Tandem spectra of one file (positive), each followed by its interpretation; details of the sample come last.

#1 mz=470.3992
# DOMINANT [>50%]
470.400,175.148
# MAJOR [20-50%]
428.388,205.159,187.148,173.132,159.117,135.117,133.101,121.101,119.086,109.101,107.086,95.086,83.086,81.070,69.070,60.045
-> Ion formula probably C31H52NO2+. Eluted at 9.1 min.
Peak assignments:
470.400 C31H52NO2+ precursor
428.388 C29H50NO+ (loss of C2H2O)
205.159 C14H21O+
187.148 C14H19+
175.148 C13H19+
119.086 C9H11+
109.101 C8H13+
107.086 C8H11+
95.086 C7H11+
83.086 C6H11+
81.070 C6H9+
69.070 C5H9+
60.045 C2H6NO+

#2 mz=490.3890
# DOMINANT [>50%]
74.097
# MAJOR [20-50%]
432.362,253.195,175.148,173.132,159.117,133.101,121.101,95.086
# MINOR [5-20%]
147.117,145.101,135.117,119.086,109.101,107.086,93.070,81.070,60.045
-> Composition C30H52NO4+; not identified further. Eluted at 9.1 min.
Peak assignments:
253.195 C19H25+
175.148 C13H19+
119.086 C9H11+
109.101 C8H13+
107.086 C8H11+
95.086 C7H11+
93.070 C7H9+
81.070 C6H9+

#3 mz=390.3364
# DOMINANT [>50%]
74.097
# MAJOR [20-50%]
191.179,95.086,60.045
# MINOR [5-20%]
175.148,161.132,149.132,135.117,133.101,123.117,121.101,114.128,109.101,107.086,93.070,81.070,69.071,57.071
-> Composition C25H44NO2+; not identified further. Eluted at 9.1 min.
Peak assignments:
191.179 C14H23+
175.148 C13H19+
114.128 C7H16N+
109.101 C8H13+
107.086 C8H11+
95.086 C7H11+
93.070 C7H9+
81.070 C6H9+
74.097 C4H12N+
69.071 C5H9+
60.045 C2H6NO+
57.071 C4H9+

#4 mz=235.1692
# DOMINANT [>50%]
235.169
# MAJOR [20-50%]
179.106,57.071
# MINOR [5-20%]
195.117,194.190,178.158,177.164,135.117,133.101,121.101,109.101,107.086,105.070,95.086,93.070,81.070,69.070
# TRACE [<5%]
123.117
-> Likely formula C15H22O2 ([M+H]+, ion C15H23O2+). Eluted at 9.1 min.
Peak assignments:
235.169 C15H23O2+ precursor
179.106 C11H15O2+ (loss of C4H8)
177.164 C13H21+ (loss of C2H2O2)
109.101 C8H13+
107.086 C8H11+
105.070 C8H9+
95.086 C7H11+
93.070 C7H9+
81.070 C6H9+
69.070 C5H9+
57.071 C4H9+
Candidates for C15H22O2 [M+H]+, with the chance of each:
3,5-Ditert-butyl-4-hydroxybenzaldehyde, CC(C)(C)c1cc(C=O)cc(C(C)(C)C)c1O, p=44%
3,5-Di-tert-butylsalicylaldehyde, CC(C)(C)c1cc(C=O)c(O)c(C(C)(C)C)c1, p=28%
3,5-Di-tert-butylbenzoic acid, CC(C)(C)c1cc(C(=O)O)cc(C(C)(C)C)c1, p=7%
something else, p=21%

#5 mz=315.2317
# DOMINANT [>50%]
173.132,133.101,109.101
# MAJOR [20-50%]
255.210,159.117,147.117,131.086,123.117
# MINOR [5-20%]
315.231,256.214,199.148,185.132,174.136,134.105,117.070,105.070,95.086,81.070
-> Composition C21H31O2+; not identified further. Eluted at 9.1 min.
Peak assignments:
315.231 C21H31O2+ precursor
255.210 C19H27+ (loss of C2H4O2)
199.148 C15H19+
117.070 C9H9+
109.101 C8H13+
105.070 C8H9+
95.086 C7H11+
81.070 C6H9+

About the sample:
Source given for the study: environmental samples
Acquired on: Q Exactive HF
Preparation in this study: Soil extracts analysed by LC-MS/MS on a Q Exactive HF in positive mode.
Setting: forest
Material: forest soil
Method: positive mode LC-MS/MS, Q Exactive HF
Project: Tuebingen Forest Soil Meta-Metabolome
